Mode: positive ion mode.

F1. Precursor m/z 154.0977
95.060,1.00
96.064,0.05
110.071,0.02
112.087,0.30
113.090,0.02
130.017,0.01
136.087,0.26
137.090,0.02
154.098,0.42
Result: Ion formula C7H12N3O+; adduct and structure open. Confidence 1.00. It comes off at 0.3 min.
Annotated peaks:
- m/z 95.060 C5H7N2+ (loss of C2H5NO)
- m/z 112.087 C5H10N3+ (loss of C2H2O)
- m/z 136.087 C7H10N3+ (loss of H2O)
- m/z 154.098 C7H12N3O+ (precursor)

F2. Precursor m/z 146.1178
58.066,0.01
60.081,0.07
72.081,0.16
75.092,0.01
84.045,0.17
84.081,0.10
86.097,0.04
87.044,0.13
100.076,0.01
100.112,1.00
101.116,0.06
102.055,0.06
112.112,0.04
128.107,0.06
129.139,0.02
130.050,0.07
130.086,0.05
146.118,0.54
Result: Ion formula C7H16NO2+; adduct and structure open. Likely class: Carboxylic acids and derivatives. Confidence 1.00. It comes off at 0.3 min.
Annotated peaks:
- m/z 60.081 C3H10N+ (loss of C4H6O2)
- m/z 72.081 C4H10N+ (loss of C3H6O2)
- m/z 84.045 C4H6NO+ (loss of C3H10O)
- m/z 84.081 C5H10N+ (loss of C2H6O2)
- m/z 86.097 C5H12N+ (loss of C2H4O2)
- m/z 87.044 C4H7O2+ (loss of C3H9N)
- m/z 100.112 C6H14N+ (loss of CH2O2)
- m/z 102.055 C4H8NO2+ (loss of C3H8)
- m/z 128.107 C7H14NO+ (loss of H2O)
- m/z 130.086 C6H12NO2+ (loss of CH4)
- m/z 146.118 C7H16NO2+ (precursor)

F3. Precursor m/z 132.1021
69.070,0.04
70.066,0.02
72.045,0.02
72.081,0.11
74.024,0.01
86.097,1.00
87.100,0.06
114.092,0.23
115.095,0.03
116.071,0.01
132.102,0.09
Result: Ion formula C6H14NO2+; adduct and structure open. Likely class: Carboxylic acids and derivatives. Confidence 1.00. It comes off at 0.3 min.
Annotated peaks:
- m/z 69.070 C5H9+ (loss of CH5NO2)
- m/z 72.081 C4H10N+ (loss of C2H4O2)
- m/z 86.097 C5H12N+ (loss of CH2O2)
- m/z 114.092 C6H12NO+ (loss of H2O)
- m/z 132.102 C6H14NO2+ (precursor)

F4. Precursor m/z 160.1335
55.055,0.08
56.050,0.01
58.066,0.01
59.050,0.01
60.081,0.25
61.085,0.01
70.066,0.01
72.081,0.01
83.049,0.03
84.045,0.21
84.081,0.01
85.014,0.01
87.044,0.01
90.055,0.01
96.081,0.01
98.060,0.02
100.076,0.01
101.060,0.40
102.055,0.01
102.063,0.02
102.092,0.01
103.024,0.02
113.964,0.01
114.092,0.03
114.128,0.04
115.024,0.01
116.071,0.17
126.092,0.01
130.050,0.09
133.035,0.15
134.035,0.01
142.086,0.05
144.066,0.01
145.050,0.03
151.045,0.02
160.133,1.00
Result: Ion formula C8H18NO2+; adduct and structure open. Confidence 1.00. It comes off at 0.3 min.
Annotated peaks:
- m/z 55.055 C4H7+
- m/z 60.081 C3H10N+
- m/z 83.049 C5H7O+ (loss of C3H11NO)
- m/z 84.045 C4H6NO+ (loss of C4H12O)
- m/z 98.060 C5H8NO+ (loss of C3H10O)
- m/z 101.060 C5H9O2+ (loss of C3H9N)
- m/z 114.092 C6H12NO+ (loss of C2H6O)
- m/z 114.128 C7H16N+ (loss of CH2O2)
- m/z 116.071 C5H10NO2+ (loss of C3H8)
- m/z 160.133 C8H18NO2+ (precursor)

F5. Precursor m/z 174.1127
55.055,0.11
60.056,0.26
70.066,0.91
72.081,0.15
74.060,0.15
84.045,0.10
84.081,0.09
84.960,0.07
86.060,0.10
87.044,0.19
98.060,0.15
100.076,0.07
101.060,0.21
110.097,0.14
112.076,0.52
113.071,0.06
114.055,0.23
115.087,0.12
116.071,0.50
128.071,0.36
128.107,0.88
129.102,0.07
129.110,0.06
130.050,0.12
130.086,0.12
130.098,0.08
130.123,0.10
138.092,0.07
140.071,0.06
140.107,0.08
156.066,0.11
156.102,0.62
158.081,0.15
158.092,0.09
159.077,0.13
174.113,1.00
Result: Likely formula C8H15NO3 ([M+H]+, ion C8H16NO3+). Confidence 0.85. It comes off at 0.3 min.
Annotated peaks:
- m/z 55.055 C4H7+
- m/z 70.066 C4H8N+
- m/z 72.081 C4H10N+
- m/z 74.060 C3H8NO+
- m/z 84.045 C4H6NO+ (loss of C4H10O2)
- m/z 84.081 C5H10N+ (loss of C3H6O3)
- m/z 86.060 C4H8NO+ (loss of C4H8O2)
- m/z 87.044 C4H7O2+ (loss of C4H9NO)
- m/z 98.060 C5H8NO+ (loss of C3H8O2)
- m/z 100.076 C5H10NO+ (loss of C3H6O2)
- m/z 101.060 C5H9O2+ (loss of C3H7NO)
- m/z 110.097 C7H12N+ (loss of CH2O2 + H2O)
- m/z 112.076 C6H10NO+ (loss of C2H6O2)
- m/z 114.055 C5H8NO2+ (loss of C3H8O)
- m/z 116.071 C5H10NO2+ (loss of C3H6O)
- m/z 128.071 C6H10NO2+ (loss of C2H6O)
- m/z 128.107 C7H14NO+ (loss of CH2O2)
- m/z 130.050 C5H8NO3+ (loss of C3H8)
- m/z 130.086 C6H12NO2+ (loss of C2H4O)
- m/z 130.123 C7H16NO+ (loss of CO2)
- m/z 138.092 C8H12NO+ (loss of 2 H2O)
- m/z 140.071 C7H10NO2+ (loss of CH6O)
- m/z 156.102 C8H14NO2+ (loss of H2O)
- m/z 158.081 C7H12NO3+ (loss of CH4)
- m/z 174.113 C8H16NO3+ (precursor)

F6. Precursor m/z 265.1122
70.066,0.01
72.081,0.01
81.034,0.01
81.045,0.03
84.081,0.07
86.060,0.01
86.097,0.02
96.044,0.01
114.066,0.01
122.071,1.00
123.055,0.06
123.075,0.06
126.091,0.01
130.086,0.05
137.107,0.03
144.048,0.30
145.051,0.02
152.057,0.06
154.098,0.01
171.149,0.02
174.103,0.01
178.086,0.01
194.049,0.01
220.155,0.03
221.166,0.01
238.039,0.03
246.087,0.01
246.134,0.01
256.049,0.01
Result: Ion formula C12H17N4OS+; adduct and structure open. Likely class: Diazines. Confidence 1.00. It comes off at 0.3 min.
Annotated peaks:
- m/z 84.081 C5H10N+
- m/z 122.071 C6H8N3+
- m/z 123.055 C6H7N2O+
- m/z 144.048 C6H10NOS+

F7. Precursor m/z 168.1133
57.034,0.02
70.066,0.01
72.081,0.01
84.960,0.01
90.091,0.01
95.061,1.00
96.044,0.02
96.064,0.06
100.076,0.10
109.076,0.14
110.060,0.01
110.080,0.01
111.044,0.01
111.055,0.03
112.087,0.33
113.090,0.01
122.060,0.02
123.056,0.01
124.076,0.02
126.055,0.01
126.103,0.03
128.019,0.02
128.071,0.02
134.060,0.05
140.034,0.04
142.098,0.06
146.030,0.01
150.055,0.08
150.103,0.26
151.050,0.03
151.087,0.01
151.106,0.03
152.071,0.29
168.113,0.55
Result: Level 3: C8H13N3O | [M+H]+ | CCC(=O)NCCc1c[nH]cn1 or isomer. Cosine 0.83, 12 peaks. It comes off at 0.3 min.
Annotated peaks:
- m/z 57.034 C3H5O+
- m/z 95.061 C5H7N2+ (loss of C3H7NO)
- m/z 96.044 C5H6NO+ (loss of C3H8N2)
- m/z 109.076 C6H9N2+ (loss of C2H5NO)
- m/z 112.087 C5H10N3+ (loss of C3H4O)
- m/z 122.060 C7H8NO+ (loss of CH6N2)
- m/z 123.056 C6H7N2O+ (loss of C2H7N)
- m/z 150.103 C8H12N3+ (loss of H2O)
- m/z 151.087 C8H11N2O+ (loss of NH3)
- m/z 168.113 C8H14N3O+ (precursor)

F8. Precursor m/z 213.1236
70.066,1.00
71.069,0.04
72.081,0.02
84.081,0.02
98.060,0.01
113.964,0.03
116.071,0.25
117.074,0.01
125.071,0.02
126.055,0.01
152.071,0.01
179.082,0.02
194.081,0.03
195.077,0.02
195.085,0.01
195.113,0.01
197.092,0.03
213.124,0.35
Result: Ion formula C10H17N2O3+; adduct and structure open. Likely class: Carboxylic acids and derivatives. Confidence 1.00. It comes off at 0.3 min.
Annotated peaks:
- m/z 70.066 C4H8N+
- m/z 116.071 C5H10NO2+ (loss of C5H7NO)
- m/z 213.124 C10H17N2O3+ (precursor)

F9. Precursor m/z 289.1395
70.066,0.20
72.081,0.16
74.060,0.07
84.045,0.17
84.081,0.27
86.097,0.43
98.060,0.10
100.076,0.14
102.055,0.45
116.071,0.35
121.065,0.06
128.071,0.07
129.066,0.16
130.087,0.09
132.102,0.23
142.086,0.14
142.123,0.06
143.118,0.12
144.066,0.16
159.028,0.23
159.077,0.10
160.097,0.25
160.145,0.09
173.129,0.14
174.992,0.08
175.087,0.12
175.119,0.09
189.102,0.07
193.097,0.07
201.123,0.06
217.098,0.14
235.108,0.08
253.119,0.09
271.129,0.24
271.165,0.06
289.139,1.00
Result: Likely formula C12H20N2O6 ([M+H]+, ion C12H21N2O6+). Likely class: Carboxylic acids and derivatives. Confidence 0.98. It comes off at 0.3 min.
Annotated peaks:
- m/z 70.066 C4H8N+
- m/z 72.081 C4H10N+
- m/z 74.060 C3H8NO+
- m/z 84.045 C4H6NO+
- m/z 84.081 C5H10N+
- m/z 86.097 C5H12N+
- m/z 98.060 C5H8NO+
- m/z 100.076 C5H10NO+
- m/z 102.055 C4H8NO2+
- m/z 116.071 C5H10NO2+
- m/z 121.065 C8H9O+
- m/z 128.071 C6H10NO2+
- m/z 129.066 C5H9N2O2+
- m/z 130.087 C6H12NO2+
- m/z 132.102 C6H14NO2+
- m/z 142.086 C7H12NO2+
- m/z 142.123 C8H16NO+
- m/z 143.118 C7H15N2O+
- m/z 144.066 C6H10NO3+
- m/z 159.077 C6H11N2O3+
- m/z 160.097 C7H14NO3+
- m/z 173.129 C8H17N2O2+
- m/z 175.087 C10H11N2O+
- m/z 189.102 C11H13N2O+
- m/z 193.097 C10H13N2O2+ (loss of C2H8O4)
- m/z 201.123 C9H17N2O3+ (loss of C3H4O3)
- m/z 217.098 C12H13N2O2+ (loss of H8O4)
- m/z 235.108 C12H15N2O3+ (loss of 3 H2O)
- m/z 253.119 C12H17N2O4+ (loss of 2 H2O)
- m/z 271.129 C12H19N2O5+ (loss of H2O)
- m/z 289.139 C12H21N2O6+ (precursor)

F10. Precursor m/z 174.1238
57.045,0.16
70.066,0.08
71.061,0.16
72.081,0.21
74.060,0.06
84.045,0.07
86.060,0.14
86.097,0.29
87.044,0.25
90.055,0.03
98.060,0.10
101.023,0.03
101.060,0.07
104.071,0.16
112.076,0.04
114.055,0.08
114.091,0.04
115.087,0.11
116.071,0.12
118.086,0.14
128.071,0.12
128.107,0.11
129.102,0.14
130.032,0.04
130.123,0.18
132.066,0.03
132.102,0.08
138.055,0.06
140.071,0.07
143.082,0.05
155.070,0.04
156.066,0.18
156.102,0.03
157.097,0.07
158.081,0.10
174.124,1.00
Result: Likely formula C7H15N3O2 ([M+H]+, ion C7H16N3O2+). Confidence 0.81. It comes off at 0.3 min.
Annotated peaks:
- m/z 57.045 C2H5N2+
- m/z 70.066 C4H8N+
- m/z 71.061 C3H7N2+
- m/z 72.081 C4H10N+
- m/z 74.060 C3H8NO+
- m/z 84.045 C4H6NO+ (loss of C3H10N2O)
- m/z 86.060 C4H8NO+ (loss of C3H8N2O)
- m/z 86.097 C5H12N+ (loss of C2H4N2O2)
- m/z 87.044 C4H7O2+ (loss of C3H9N3)
- m/z 90.055 C3H8NO2+ (loss of C4H8N2)
- m/z 98.060 C5H8NO+ (loss of C2H8N2O)
- m/z 101.060 C5H9O2+ (loss of C2H7N3)
- m/z 104.071 C4H10NO2+ (loss of C3H6N2)
- m/z 112.076 C6H10NO+ (loss of CH6N2O)
- m/z 114.055 C5H8NO2+ (loss of C2H8N2)
- m/z 114.091 C6H12NO+ (loss of CH4N2O)
- m/z 115.087 C5H11N2O+ (loss of C2H5NO)
- m/z 116.071 C5H10NO2+ (loss of C2H6N2)
- m/z 118.086 C5H12NO2+ (loss of C2H4N2)
- m/z 128.071 C6H10NO2+ (loss of CH6N2)
- m/z 129.102 C6H13N2O+ (loss of CH3NO)
- m/z 132.102 C6H14NO2+ (loss of CH2N2)
- m/z 143.082 C6H11N2O2+ (loss of CH5N)
- m/z 157.097 C7H13N2O2+ (loss of NH3)
- m/z 174.124 C7H16N3O2+ (precursor)

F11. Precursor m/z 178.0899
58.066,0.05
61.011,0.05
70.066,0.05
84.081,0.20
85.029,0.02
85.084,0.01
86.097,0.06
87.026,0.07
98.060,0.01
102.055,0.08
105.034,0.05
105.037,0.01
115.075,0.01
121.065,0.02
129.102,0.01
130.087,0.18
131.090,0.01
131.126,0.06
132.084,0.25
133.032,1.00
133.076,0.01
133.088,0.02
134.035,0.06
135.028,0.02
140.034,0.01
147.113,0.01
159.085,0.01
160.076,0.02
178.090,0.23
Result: Likely formula C7H15NO2S ([M+H]+, ion C7H16NO2S+). Likely class: Carboxylic acids and derivatives. Confidence 0.99. It comes off at 0.3 min.
Annotated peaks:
- m/z 58.066 C3H8N+
- m/z 61.011 C2H5S+
- m/z 70.066 C4H8N+
- m/z 84.081 C5H10N+ (loss of C2H6O2S)
- m/z 86.097 C5H12N+ (loss of C2H4O2S)
- m/z 87.026 C4H7S+ (loss of C3H9NO2)
- m/z 102.055 C4H8NO2+ (loss of C3H8S)
- m/z 130.087 C6H12NO2+ (loss of CH4S)
- m/z 132.084 C6H14NS+ (loss of CH2O2)
- m/z 133.032 C5H9O2S+ (loss of C2H7N)
- m/z 178.090 C7H16NO2S+ (precursor)
Candidates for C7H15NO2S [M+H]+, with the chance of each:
- 2-(dimethylamino)-4-methylsulfanylbutanoic acid, CSCCC(C(=O)O)N(C)C: 0.35
- 2-(ethylamino)-4-methylsulfanylbutanoic acid, CCNC(CCSC)C(=O)O: 0.06
- none of these: 0.59

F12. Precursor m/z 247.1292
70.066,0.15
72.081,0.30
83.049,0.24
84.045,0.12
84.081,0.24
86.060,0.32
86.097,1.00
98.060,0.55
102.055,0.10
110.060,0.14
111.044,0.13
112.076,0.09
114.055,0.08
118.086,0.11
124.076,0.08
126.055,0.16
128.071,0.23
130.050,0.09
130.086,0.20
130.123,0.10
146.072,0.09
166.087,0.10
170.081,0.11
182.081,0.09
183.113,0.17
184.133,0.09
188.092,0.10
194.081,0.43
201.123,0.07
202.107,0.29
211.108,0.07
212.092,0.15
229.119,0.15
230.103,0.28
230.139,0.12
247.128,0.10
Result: Likely formula C10H18N2O5 ([M+H]+, ion C10H19N2O5+). Likely class: Carboxylic acids and derivatives. Confidence 0.82. It comes off at 0.4 min.
Annotated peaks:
- m/z 70.066 C4H8N+
- m/z 72.081 C4H10N+
- m/z 83.049 C5H7O+
- m/z 84.045 C4H6NO+
- m/z 84.081 C5H10N+
- m/z 86.060 C4H8NO+
- m/z 86.097 C5H12N+
- m/z 98.060 C5H8NO+
- m/z 102.055 C4H8NO2+
- m/z 110.060 C6H8NO+
- m/z 111.044 C6H7O2+
- m/z 112.076 C6H10NO+
- m/z 114.055 C5H8NO2+
- m/z 118.086 C5H12NO2+
- m/z 124.076 C7H10NO+
- m/z 126.055 C6H8NO2+
- m/z 128.071 C6H10NO2+
- m/z 130.050 C5H8NO3+
- m/z 130.086 C6H12NO2+
- m/z 130.123 C7H16NO+
- m/z 166.087 C9H12NO2+ (loss of CH7NO3)
- m/z 170.081 C8H12NO3+ (loss of C2H7NO2)
- m/z 182.081 C9H12NO3+ (loss of CH7NO2)
- m/z 183.113 C9H15N2O2+ (loss of CH2O2 + H2O)
- m/z 188.092 C8H14NO4+ (loss of C2H5NO)
- m/z 194.081 C10H12NO3+ (loss of 2 H2O + NH3)
- m/z 201.123 C9H17N2O3+ (loss of CH2O2)
- m/z 202.107 C9H16NO4+ (loss of CH3NO)
- m/z 211.108 C10H15N2O3+ (loss of 2 H2O)
- m/z 212.092 C10H14NO4+ (loss of H2O + NH3)
- m/z 229.119 C10H17N2O4+ (loss of H2O)
- m/z 230.103 C10H16NO5+ (loss of NH3)
- m/z 247.128 C10H19N2O5+ (precursor)
Candidates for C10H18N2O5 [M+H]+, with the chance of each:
- 2-(5-aminopentanoylamino)pentanedioic acid, NCCCCC(=O)NC(CCC(=O)O)C(=O)O: 0.04
- 2-(4-aminobutanoylamino)hexanedioic acid, NCCCC(=O)NC(CCCC(=O)O)C(=O)O: 0.04
- gamma-glutamylvaline, CC(C)C(NC(=O)CCC(N)C(=O)O)C(=O)O: 0.03
- none of these: 0.89

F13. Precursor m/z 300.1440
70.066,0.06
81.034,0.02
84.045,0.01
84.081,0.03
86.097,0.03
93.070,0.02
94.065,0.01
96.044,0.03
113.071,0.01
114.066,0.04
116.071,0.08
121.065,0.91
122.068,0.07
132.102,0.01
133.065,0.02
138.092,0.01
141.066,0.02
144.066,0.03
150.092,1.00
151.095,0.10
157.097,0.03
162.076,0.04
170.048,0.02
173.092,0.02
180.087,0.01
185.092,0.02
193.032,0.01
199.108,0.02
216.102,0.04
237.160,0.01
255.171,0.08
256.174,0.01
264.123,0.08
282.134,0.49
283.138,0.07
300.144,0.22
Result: Likely formula C14H21NO6 ([M+H]+, ion C14H22NO6+). Confidence 1.00. It comes off at 0.4 min.
Annotated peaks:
- m/z 70.066 C4H8N+
- m/z 116.071 C5H10NO2+
- m/z 121.065 C8H9O+
- m/z 150.092 C9H12NO+
- m/z 162.076 C6H12NO4+
- m/z 264.123 C14H18NO4+ (loss of 2 H2O)
- m/z 282.134 C14H20NO5+ (loss of H2O)
- m/z 300.144 C14H22NO6+ (precursor)
Candidates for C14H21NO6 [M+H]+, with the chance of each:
- OCC1OC(O)(CNCCc2ccc(O)cc2)C(O)C1O (in silico): 0.07
- O=C(CNCCc1ccc(O)cc1)C(O)C(O)C(O)CO (in silico): 0.07
- none of these: 0.86

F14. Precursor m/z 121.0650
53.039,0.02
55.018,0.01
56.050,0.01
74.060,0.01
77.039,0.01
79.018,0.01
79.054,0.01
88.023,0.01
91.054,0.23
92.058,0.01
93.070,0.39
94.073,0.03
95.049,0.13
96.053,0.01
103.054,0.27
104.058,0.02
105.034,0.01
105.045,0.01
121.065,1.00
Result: Ion formula C8H9O+; adduct and structure open. Confidence 1.00. It comes off at 0.4 min.
Annotated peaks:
- m/z 53.039 C4H5+ (loss of C4H4O)
- m/z 91.054 C7H7+ (loss of CH2O)
- m/z 93.070 C7H9+ (loss of CO)
- m/z 95.049 C6H7O+ (loss of C2H2)
- m/z 103.054 C8H7+ (loss of H2O)
- m/z 121.065 C8H9O+ (precursor)

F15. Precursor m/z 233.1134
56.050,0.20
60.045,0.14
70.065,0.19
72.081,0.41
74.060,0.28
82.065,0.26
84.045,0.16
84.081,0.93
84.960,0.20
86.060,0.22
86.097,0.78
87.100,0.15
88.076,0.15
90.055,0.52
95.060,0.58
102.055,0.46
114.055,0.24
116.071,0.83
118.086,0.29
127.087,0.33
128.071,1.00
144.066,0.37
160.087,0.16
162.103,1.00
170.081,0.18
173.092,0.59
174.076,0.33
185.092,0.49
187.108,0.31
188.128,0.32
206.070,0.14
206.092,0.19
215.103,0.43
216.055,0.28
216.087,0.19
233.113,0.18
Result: Likely formula C9H16N2O5 ([M+H]+, ion C9H17N2O5+). Likely class: Carboxylic acids and derivatives. Confidence 0.90. It comes off at 0.4 min.
Annotated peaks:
- m/z 56.050 C3H6N+
- m/z 60.045 C2H6NO+
- m/z 70.065 C4H8N+
- m/z 72.081 C4H10N+
- m/z 74.060 C3H8NO+
- m/z 82.065 C5H8N+
- m/z 84.045 C4H6NO+
- m/z 84.081 C5H10N+
- m/z 86.060 C4H8NO+
- m/z 86.097 C5H12N+
- m/z 88.076 C4H10NO+
- m/z 90.055 C3H8NO2+
- m/z 95.060 C5H7N2+
- m/z 102.055 C4H8NO2+
- m/z 114.055 C5H8NO2+
- m/z 116.071 C5H10NO2+
- m/z 118.086 C5H12NO2+
- m/z 127.087 C6H11N2O+
- m/z 128.071 C6H10NO2+
- m/z 144.066 C6H10NO3+ (loss of C3H7NO2)
- m/z 170.081 C8H12NO3+ (loss of CH5NO2)
- m/z 173.092 C7H13N2O3+ (loss of C2H4O2)
- m/z 174.076 C7H12NO4+ (loss of C2H5NO)
- m/z 185.092 C8H13N2O3+ (loss of CH4O2)
- m/z 187.108 C8H15N2O3+ (loss of CH2O2)
- m/z 215.103 C9H15N2O4+ (loss of H2O)
- m/z 216.087 C9H14NO5+ (loss of NH3)
- m/z 233.113 C9H17N2O5+ (precursor)

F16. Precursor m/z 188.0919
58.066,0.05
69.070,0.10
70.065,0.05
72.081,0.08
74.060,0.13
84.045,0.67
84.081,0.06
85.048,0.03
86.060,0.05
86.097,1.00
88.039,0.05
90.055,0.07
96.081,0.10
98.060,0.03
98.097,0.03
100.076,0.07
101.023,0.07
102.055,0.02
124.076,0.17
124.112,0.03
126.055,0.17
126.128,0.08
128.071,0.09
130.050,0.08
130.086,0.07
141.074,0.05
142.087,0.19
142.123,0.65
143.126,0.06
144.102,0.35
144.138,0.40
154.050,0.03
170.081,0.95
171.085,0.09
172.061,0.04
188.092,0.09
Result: Ion formula C8H14NO4+; adduct and structure open. Likely class: Carboxylic acids and derivatives. Confidence 0.98. It comes off at 0.4 min.
Annotated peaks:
- m/z 58.066 C3H8N+
- m/z 69.070 C5H9+
- m/z 70.065 C4H8N+
- m/z 72.081 C4H10N+
- m/z 74.060 C3H8NO+
- m/z 84.045 C4H6NO+
- m/z 84.081 C5H10N+
- m/z 86.060 C4H8NO+
- m/z 86.097 C5H12N+
- m/z 88.039 C3H6NO2+
- m/z 90.055 C3H8NO2+ (loss of C5H6O2)
- m/z 96.081 C6H10N+ (loss of C2H4O4)
- m/z 100.076 C5H10NO+ (loss of C3H4O3)
- m/z 101.023 C4H5O3+ (loss of C4H9NO)
- m/z 124.076 C7H10NO+ (loss of CH2O2 + H2O)
- m/z 126.055 C6H8NO2+ (loss of C2H6O2)
- m/z 128.071 C6H10NO2+ (loss of C2H4O2)
- m/z 130.050 C5H8NO3+ (loss of C3H6O)
- m/z 130.086 C6H12NO2+ (loss of C2H2O2)
- m/z 142.087 C7H12NO2+ (loss of CH2O2)
- m/z 144.102 C7H14NO2+ (loss of CO2)
- m/z 170.081 C8H12NO3+ (loss of H2O)
- m/z 172.061 C7H10NO4+ (loss of CH4)
- m/z 188.092 C8H14NO4+ (precursor)

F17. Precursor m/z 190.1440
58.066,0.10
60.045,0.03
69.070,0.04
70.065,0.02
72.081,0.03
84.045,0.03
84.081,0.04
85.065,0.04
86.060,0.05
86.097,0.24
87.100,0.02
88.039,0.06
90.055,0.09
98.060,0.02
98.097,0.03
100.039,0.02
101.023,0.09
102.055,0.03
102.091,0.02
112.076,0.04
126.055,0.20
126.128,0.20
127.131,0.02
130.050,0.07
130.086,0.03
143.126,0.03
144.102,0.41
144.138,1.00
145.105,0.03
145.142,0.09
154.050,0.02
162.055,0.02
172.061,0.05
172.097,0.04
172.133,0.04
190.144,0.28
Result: Likely formula C9H19NO3 ([M+H]+, ion C9H20NO3+). Likely class: Carboxylic acids and derivatives. Confidence 0.99. It comes off at 0.4 min.
Annotated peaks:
- m/z 58.066 C3H8N+
- m/z 69.070 C5H9+
- m/z 86.060 C4H8NO+
- m/z 86.097 C5H12N+
- m/z 88.039 C3H6NO2+
- m/z 90.055 C3H8NO2+
- m/z 101.023 C4H5O3+ (loss of C5H15N)
- m/z 112.076 C6H10NO+ (loss of C3H10O2)
- m/z 126.128 C8H16N+ (loss of CH2O2 + H2O)
- m/z 144.102 C7H14NO2+ (loss of C2H6O)
- m/z 144.138 C8H18NO+ (loss of CH2O2)
- m/z 172.133 C9H18NO2+ (loss of H2O)
- m/z 190.144 C9H20NO3+ (precursor)
Candidates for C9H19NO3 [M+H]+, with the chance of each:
- CCC(C)C(NC(C)CO)C(=O)O: 0.10
- none of these: 0.90

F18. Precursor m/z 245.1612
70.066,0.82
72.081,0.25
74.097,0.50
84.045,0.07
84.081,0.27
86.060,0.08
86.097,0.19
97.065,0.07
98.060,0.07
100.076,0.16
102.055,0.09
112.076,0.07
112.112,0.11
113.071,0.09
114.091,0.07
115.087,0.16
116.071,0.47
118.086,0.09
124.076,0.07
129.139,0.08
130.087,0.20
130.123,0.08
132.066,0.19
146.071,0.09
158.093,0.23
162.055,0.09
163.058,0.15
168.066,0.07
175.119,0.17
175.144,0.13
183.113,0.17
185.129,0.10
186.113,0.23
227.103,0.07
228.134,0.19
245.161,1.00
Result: Likely formula C10H20N4O3 ([M+H]+, ion C10H21N4O3+). Likely class: Carboxylic acids and derivatives. Confidence 0.85. It comes off at 0.4 min.
Annotated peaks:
- m/z 70.066 C4H8N+
- m/z 72.081 C4H10N+
- m/z 74.097 C4H12N+
- m/z 84.045 C4H6NO+
- m/z 84.081 C5H10N+
- m/z 86.060 C4H8NO+
- m/z 86.097 C5H12N+
- m/z 97.065 C6H9O+
- m/z 98.060 C5H8NO+
- m/z 100.076 C5H10NO+
- m/z 102.055 C4H8NO2+
- m/z 112.076 C6H10NO+
- m/z 112.112 C7H14N+
- m/z 113.071 C5H9N2O+
- m/z 114.091 C6H12NO+
- m/z 115.087 C5H11N2O+
- m/z 116.071 C5H10NO2+
- m/z 118.086 C5H12NO2+
- m/z 124.076 C7H10NO+
- m/z 129.139 C7H17N2+
- m/z 130.087 C6H12NO2+
- m/z 130.123 C7H16NO+
- m/z 132.066 C5H10NO3+
- m/z 146.071 C8H8N3+ (loss of C2H13NO3)
- m/z 158.093 C6H12N3O2+ (loss of C4H9NO)
- m/z 175.119 C6H15N4O2+ (loss of C4H6O)
- m/z 175.144 C8H19N2O2+ (loss of C2H2N2O)
- m/z 183.113 C9H15N2O2+ (loss of CH6N2O)
- m/z 185.129 C9H17N2O2+ (loss of CH4N2O)
- m/z 186.113 C9H16NO3+ (loss of CH5N3)
- m/z 228.134 C10H18N3O3+ (loss of NH3)
- m/z 245.161 C10H21N4O3+ (precursor)
Candidates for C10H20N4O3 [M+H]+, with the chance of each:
- C4:0 N-Acyl Arginine, CCCC(=O)NC(CCCNC(=N)N)C(=O)O (in silico): 0.07
- CC(C)C(=O)NC(CCCNC(=N)N)C(=O)O (in silico): 0.04
- none of these: 0.89

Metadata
Organism: Mus musculus
MS platform: Q Exactive
Study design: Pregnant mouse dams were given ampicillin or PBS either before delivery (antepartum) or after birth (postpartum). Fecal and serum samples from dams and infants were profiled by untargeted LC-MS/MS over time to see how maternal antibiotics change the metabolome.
Material: feces
Method: C18 positive mode DDA Q Exactive
Title: Maternal Infant Mouse Antibiotics
Keywords: antibiotics, milk
